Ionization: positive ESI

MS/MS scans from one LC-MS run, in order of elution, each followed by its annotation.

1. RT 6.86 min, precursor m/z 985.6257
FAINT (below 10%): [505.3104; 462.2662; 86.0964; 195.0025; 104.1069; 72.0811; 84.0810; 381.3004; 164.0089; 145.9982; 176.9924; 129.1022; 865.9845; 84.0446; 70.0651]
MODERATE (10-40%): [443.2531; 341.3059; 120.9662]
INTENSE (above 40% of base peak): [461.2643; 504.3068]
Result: The ion is C46H96N2NaO14P2+. (p = 0.97).
Fragment ions: 195.0025 = C3H9NaO6P+; 104.1069 = C5H14NO+; 86.0964 = C5H12N+

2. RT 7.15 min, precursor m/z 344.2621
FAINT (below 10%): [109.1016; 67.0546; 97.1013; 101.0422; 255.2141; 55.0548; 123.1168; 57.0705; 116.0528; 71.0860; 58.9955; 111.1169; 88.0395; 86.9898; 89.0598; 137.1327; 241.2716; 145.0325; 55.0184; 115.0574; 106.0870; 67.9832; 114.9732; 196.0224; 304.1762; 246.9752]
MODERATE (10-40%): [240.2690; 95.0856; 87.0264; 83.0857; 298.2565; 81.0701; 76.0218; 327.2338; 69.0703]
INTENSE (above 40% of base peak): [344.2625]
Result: C19H38NO2S+; most likely C19H37NO2S as [M+H]+. No structure assigned. Likely class: Carboxylic acids and derivatives. (p = 0.96).
Chance of each structure for C19H37NO2S [M+H]+: CCCCCCCCCCCCCCCC1NC(C(=O)O)CS1 (in silico) (0.21); none of these (0.79)
Fragment ions: 344.2625 = C19H38NO2S+ precursor; 298.2565 = C18H36NS+ (loss of CH2O2); 255.2141 = C16H31S+ (loss of C3H7NO2); 240.2690 = C16H34N+; 145.0325 = C6H9O2S+; 137.1327 = C10H17+; 123.1168 = C9H15+; 116.0528 = C5H10NS+; 115.0574 = C6H11S+; 111.1169 = C8H15+; 109.1016 = C8H13+; 106.0870 = C4H12NO2+; 101.0422 = C5H9S+; 97.1013 = C7H13+; 95.0856 = C7H11+; 88.0395 = C3H6NO2+; 87.0264 = C4H7S+; 86.9898 = C3H3OS+; 83.0857 = C6H11+; 81.0701 = C6H9+; 76.0218 = C2H6NS+; 71.0860 = C5H11+; 69.0703 = C5H9+; 67.0546 = C5H7+; 58.9955 = C2H3S+; 57.0705 = C4H9+; 55.0548 = C4H7+; 55.0184 = C3H3O+

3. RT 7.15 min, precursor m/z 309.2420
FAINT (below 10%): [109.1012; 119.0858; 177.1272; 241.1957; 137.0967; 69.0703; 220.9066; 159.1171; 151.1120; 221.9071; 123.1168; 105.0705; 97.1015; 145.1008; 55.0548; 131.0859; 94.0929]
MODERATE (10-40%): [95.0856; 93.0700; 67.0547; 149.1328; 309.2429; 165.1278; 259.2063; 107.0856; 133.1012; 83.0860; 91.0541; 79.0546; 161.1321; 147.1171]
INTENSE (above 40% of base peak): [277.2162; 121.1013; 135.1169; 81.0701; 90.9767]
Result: The ion is C19H33O3+. (p = 1.00).
Fragment ions: 309.2429 = C19H33O3+ precursor; 277.2162 = C18H29O2+ (loss of CH4O); 259.2063 = C18H27O+ (loss of CH6O2); 241.1957 = C18H25+ (loss of CH8O3); 177.1272 = C12H17O+; 165.1278 = C11H17O+; 161.1321 = C12H17+; 159.1171 = C12H15+; 151.1120 = C10H15O+; 149.1328 = C11H17+; 147.1171 = C11H15+; 145.1008 = C11H13+; 137.0967 = C9H13O+; 135.1169 = C10H15+; 133.1012 = C10H13+; 131.0859 = C10H11+; 123.1168 = C9H15+; 121.1013 = C9H13+; 119.0858 = C9H11+; 109.1012 = C8H13+; 107.0856 = C8H11+; 105.0705 = C8H9+; 97.1015 = C7H13+; 95.0856 = C7H11+; 93.0700 = C7H9+; 91.0541 = C7H7+; 83.0860 = C6H11+; 81.0701 = C6H9+; 79.0546 = C6H7+; 69.0703 = C5H9+; 67.0547 = C5H7+; 55.0548 = C4H7+

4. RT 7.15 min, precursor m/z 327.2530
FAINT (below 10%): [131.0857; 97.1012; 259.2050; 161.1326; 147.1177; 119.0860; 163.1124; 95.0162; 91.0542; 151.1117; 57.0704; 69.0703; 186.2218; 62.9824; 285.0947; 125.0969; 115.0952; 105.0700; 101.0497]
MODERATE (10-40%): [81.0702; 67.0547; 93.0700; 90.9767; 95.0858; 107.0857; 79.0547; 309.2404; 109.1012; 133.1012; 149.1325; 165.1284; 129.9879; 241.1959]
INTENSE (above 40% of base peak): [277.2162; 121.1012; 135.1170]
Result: The ion is C19H35O4+. (p = 1.00).
Fragment ions: 277.2162 = C18H29O2+ (loss of CH6O2); 259.2050 = C18H27O+ (loss of CH8O3); 241.1959 = C18H25+ (loss of CH10O4); 165.1284 = C11H17O+; 163.1124 = C11H15O+; 161.1326 = C12H17+; 151.1117 = C10H15O+; 149.1325 = C11H17+; 147.1177 = C11H15+; 135.1170 = C10H15+; 133.1012 = C10H13+; 131.0857 = C10H11+; 125.0969 = C8H13O+; 121.1012 = C9H13+; 119.0860 = C9H11+; 109.1012 = C8H13+; 107.0857 = C8H11+; 105.0700 = C8H9+; 97.1012 = C7H13+; 95.0858 = C7H11+; 93.0700 = C7H9+; 91.0542 = C7H7+; 81.0702 = C6H9+; 79.0547 = C6H7+; 69.0703 = C5H9+; 67.0547 = C5H7+; 57.0704 = C4H9+

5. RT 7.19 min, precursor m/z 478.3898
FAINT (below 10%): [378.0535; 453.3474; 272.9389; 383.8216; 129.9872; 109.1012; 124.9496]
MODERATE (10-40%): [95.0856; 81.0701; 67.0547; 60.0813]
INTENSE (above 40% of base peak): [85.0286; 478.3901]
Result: The ion is C29H52NO4+. (p = 1.00).
Fragment ions: 478.3901 = C29H52NO4+ precursor; 109.1012 = C8H13+; 95.0856 = C7H11+; 85.0286 = C4H5O2+; 81.0701 = C6H9+; 67.0547 = C5H7+; 60.0813 = C3H10N+

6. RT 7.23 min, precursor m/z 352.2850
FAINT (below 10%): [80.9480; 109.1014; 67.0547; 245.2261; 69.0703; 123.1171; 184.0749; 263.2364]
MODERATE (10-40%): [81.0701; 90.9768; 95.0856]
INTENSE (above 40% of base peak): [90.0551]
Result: Level 3: C21H37NO3 | [M+H]+ | FA 18:2 amide of alanine or isomer.
Fragment ions: 263.2364 = C18H31O+ (loss of C3H7NO2); 245.2261 = C18H29+; 123.1171 = C9H15+; 109.1014 = C8H13+; 95.0856 = C7H11+; 90.0551 = C3H8NO2+; 81.0701 = C6H9+; 69.0703 = C5H9+; 67.0547 = C5H7+

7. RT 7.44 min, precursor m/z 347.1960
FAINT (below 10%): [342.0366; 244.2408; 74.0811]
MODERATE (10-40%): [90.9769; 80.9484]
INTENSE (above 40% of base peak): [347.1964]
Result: No confident match or formula.

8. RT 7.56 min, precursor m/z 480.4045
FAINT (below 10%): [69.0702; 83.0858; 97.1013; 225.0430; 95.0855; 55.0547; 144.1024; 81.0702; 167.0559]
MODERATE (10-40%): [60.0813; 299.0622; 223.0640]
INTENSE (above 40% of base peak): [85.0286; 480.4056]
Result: The ion is C29H54NO4+. (p = 1.00).
Fragment ions: 480.4056 = C29H54NO4+ precursor; 97.1013 = C7H13+; 95.0855 = C7H11+; 85.0286 = C4H5O2+; 83.0858 = C6H11+; 69.0702 = C5H9+; 60.0813 = C3H10N+

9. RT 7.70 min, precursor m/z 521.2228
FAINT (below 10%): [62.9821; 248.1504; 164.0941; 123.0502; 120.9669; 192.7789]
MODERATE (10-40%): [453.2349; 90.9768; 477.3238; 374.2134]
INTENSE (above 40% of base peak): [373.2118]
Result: Unassigned.

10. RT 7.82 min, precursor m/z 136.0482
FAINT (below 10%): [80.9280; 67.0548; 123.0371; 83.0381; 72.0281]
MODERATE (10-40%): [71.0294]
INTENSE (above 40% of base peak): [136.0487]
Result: No annotation.

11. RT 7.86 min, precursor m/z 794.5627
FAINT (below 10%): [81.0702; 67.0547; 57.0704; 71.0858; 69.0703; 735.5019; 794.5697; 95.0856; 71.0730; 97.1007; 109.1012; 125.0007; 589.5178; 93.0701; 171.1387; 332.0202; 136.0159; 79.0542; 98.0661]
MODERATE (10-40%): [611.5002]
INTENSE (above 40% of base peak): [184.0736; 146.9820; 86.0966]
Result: C43H82NNaO8P+ fits the precursor and fragments; [M+Na]+ of C43H82NO8P. Structure not assigned.
Fragment ions: 794.5697 = C43H82NNaO8P+ precursor; 146.9820 = C2H5NaO4P+; 95.0856 = C7H11+; 86.0966 = C5H12N+; 81.0702 = C6H9+; 71.0858 = C5H11+; 69.0703 = C5H9+; 67.0547 = C5H7+; 57.0704 = C4H9+

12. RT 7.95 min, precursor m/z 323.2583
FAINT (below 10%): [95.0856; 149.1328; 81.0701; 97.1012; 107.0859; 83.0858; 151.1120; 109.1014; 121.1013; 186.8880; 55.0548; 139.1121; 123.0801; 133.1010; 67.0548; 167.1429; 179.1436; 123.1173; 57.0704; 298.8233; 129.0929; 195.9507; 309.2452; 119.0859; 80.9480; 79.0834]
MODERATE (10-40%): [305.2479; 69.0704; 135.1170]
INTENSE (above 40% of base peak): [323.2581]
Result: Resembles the [M+H-H2O]+ spectrum of FA 18:1 (m/z 265.2526); the precursor differs by +C2H2O2. Ion formula C20H35O3+. The formula is firmer than the structure.
Fragment ions: 323.2581 = C20H35O3+ precursor; 305.2479 = C20H33O2+ (loss of H2O); 149.1328 = C11H17+; 139.1121 = C9H15O+; 135.1170 = C10H15+; 123.1173 = C9H15+; 121.1013 = C9H13+; 109.1014 = C8H13+; 107.0859 = C8H11+; 97.1012 = C7H13+; 95.0856 = C7H11+; 83.0858 = C6H11+; 81.0701 = C6H9+; 69.0704 = C5H9+; 67.0548 = C5H7+; 57.0704 = C4H9+; 55.0548 = C4H7+

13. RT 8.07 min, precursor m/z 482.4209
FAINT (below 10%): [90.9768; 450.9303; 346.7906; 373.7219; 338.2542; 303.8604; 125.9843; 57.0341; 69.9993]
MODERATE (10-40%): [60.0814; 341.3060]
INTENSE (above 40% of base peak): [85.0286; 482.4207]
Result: The ion is C29H56NO4+. (p = 0.97).
Fragment ions: 482.4207 = C29H56NO4+ precursor; 341.3060 = C21H41O3+; 85.0286 = C4H5O2+; 60.0814 = C3H10N+

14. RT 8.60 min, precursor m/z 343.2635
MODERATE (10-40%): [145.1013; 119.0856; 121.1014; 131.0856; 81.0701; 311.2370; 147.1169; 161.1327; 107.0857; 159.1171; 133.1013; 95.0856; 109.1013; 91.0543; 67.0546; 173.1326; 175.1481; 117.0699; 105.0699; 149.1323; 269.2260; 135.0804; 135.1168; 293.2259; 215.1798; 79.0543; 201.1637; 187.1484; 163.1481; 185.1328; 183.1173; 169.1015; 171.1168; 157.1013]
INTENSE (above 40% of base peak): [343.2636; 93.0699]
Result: The ion is C23H35O2+. (p = 0.99).
Fragment ions: 343.2636 = C23H35O2+ precursor; 311.2370 = C22H31O+ (loss of CH4O); 293.2259 = C22H29+ (loss of CH6O2); 269.2260 = C20H29+ (loss of C3H6O2); 215.1798 = C16H23+; 201.1637 = C15H21+; 187.1484 = C14H19+; 185.1328 = C14H17+; 183.1173 = C14H15+; 175.1481 = C13H19+; 173.1326 = C13H17+; 171.1168 = C13H15+; 169.1015 = C13H13+; 163.1481 = C12H19+; 161.1327 = C12H17+; 159.1171 = C12H15+; 157.1013 = C12H13+; 149.1323 = C11H17+; 147.1169 = C11H15+; 145.1013 = C11H13+; 135.1168 = C10H15+; 135.0804 = C9H11O+; 133.1013 = C10H13+; 131.0856 = C10H11+; 121.1014 = C9H13+; 119.0856 = C9H11+; 117.0699 = C9H9+; 109.1013 = C8H13+; 107.0857 = C8H11+; 105.0699 = C8H9+; 95.0856 = C7H11+; 93.0699 = C7H9+; 91.0543 = C7H7+; 81.0701 = C6H9+; 79.0543 = C6H7+; 67.0546 = C5H7+

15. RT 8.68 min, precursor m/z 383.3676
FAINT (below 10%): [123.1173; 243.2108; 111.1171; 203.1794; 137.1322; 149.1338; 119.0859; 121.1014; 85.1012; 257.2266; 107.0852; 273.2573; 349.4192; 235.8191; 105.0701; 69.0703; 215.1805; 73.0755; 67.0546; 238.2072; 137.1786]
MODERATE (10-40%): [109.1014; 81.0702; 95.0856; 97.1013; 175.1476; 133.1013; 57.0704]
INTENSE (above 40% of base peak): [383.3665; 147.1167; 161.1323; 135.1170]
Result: The ion is C28H47+. Likely class: Steroids and steroid derivatives. (p = 1.00).
Chance of each structure: Campesterol, CC(C)C(C)CCC(C)C1CCC2C3CC=C4CC(O)CCC4(C)C3CCC12C as [M+H-H2O]+ (0.26); 6alpha-hydroxycampestanol, CC(C)C(C)CCC(C)C1CCC2C3CC(O)C4CC(O)CCC4(C)C3CCC12C as [M+H-2H2O]+ (0.04); none of these (0.70)
Fragment ions: 383.3665 = C28H47+ precursor; 273.2573 = C20H33+; 257.2266 = C19H29+; 243.2108 = C18H27+; 215.1805 = C16H23+; 203.1794 = C15H23+; 175.1476 = C13H19+; 161.1323 = C12H17+; 147.1167 = C11H15+; 137.1322 = C10H17+; 135.1170 = C10H15+; 133.1013 = C10H13+; 123.1173 = C9H15+; 121.1014 = C9H13+; 119.0859 = C9H11+; 111.1171 = C8H15+; 109.1014 = C8H13+; 107.0852 = C8H11+; 105.0701 = C8H9+; 97.1013 = C7H13+; 95.0856 = C7H11+; 85.1012 = C6H13+; 81.0702 = C6H9+; 69.0703 = C5H9+; 67.0546 = C5H7+; 57.0704 = C4H9+

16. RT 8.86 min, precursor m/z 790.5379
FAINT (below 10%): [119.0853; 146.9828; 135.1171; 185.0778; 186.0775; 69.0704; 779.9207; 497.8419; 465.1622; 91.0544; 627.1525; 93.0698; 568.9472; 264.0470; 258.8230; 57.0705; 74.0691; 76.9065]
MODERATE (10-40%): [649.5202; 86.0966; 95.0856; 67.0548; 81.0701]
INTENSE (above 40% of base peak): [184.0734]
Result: The ion is C45H77NO8P+. (p = 1.00).
Fragment ions: 649.5202 = C43H69O4+; 184.0734 = C5H15NO4P+; 135.1171 = C10H15+; 119.0853 = C9H11+; 95.0856 = C7H11+; 93.0698 = C7H9+; 91.0544 = C7H7+; 86.0966 = C5H12N+; 81.0701 = C6H9+; 69.0704 = C5H9+; 67.0548 = C5H7+; 57.0705 = C4H9+

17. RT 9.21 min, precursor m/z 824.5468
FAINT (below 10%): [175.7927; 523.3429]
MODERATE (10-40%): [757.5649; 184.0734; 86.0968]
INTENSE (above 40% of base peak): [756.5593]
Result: No annotation.

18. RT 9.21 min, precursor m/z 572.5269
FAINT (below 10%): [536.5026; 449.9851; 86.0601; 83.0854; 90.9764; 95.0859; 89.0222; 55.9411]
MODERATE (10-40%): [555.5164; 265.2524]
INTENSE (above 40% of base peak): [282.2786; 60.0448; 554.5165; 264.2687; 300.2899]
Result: C34H70NO5+; most likely C34H69NO5 as [M+H]+. No structure assigned. (p = 0.97).
Fragment ions: 554.5165 = C34H68NO4+ (loss of H2O); 536.5026 = C34H66NO3+ (loss of 2 H2O); 300.2899 = C18H38NO2+; 282.2786 = C18H36NO+; 265.2524 = C18H33O+; 264.2687 = C18H34N+; 95.0859 = C7H11+; 86.0601 = C4H8NO+; 83.0854 = C6H11+; 60.0448 = C2H6NO+
